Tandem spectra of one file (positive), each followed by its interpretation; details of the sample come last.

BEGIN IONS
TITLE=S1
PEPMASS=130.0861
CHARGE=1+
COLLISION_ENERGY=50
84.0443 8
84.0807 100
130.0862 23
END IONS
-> Composition C6H12NO2+; not identified further. Likely class: Carboxylic acids and derivatives. Possibly formed in the source. Retention time: 14.4 min.
Peak assignments: 84.0443 = C4H6NO+; 84.0807 = C5H10N+; 130.0862 = C6H12NO2+ precursor

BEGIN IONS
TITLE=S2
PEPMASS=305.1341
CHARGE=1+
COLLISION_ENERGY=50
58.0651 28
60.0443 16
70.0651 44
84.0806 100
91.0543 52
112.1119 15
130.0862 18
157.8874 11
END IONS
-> Tentative composition C12H21N2O7+. Retention time: 14.4 min.
Ranked candidates: NCCCCC(N)C(=O)OC1OC(C(=O)O)C(O)C(O)C1O as [M+H-H2O]+ (in silico) (13%); NCCCCC(N)C(=O)OC1=C(O)C(=O)OC1C(O)CO as [M+H]+ (7%); NCCCCC(N)C(=O)OCC(O)C1OC(=O)C(O)=C1O as [M+H]+ (6%); NCCCCC(N)C(=O)OC1=C(O)C(C(O)CO)OC1=O as [M+H]+ (4%); other (70%)
Peak assignments: 58.0651 = C3H8N+; 60.0443 = C2H6NO+; 70.0651 = C4H8N+; 84.0806 = C5H10N+; 91.0543 = C7H7+; 112.1119 = C7H14N+; 130.0862 = C6H12NO2+

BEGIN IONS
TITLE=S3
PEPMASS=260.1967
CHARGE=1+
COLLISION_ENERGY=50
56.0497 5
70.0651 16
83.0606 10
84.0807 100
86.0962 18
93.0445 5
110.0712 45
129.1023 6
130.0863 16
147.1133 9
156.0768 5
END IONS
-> Composition C12H26N3O3+; not identified further. Likely class: Carboxylic acids and derivatives. Possibly formed in the source. Retention time: 14.4 min.
Peak assignments: 56.0497 = C3H6N+; 70.0651 = C4H8N+; 83.0606 = C4H7N2+; 84.0807 = C5H10N+; 86.0962 = C5H12N+; 93.0445 = C5H5N2+; 110.0712 = C5H8N3+; 129.1023 = C6H13N2O+; 130.0863 = C6H12NO2+; 147.1133 = C6H15N2O2+

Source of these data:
Instrument: Thermo Orbitrap Exploris 240
Run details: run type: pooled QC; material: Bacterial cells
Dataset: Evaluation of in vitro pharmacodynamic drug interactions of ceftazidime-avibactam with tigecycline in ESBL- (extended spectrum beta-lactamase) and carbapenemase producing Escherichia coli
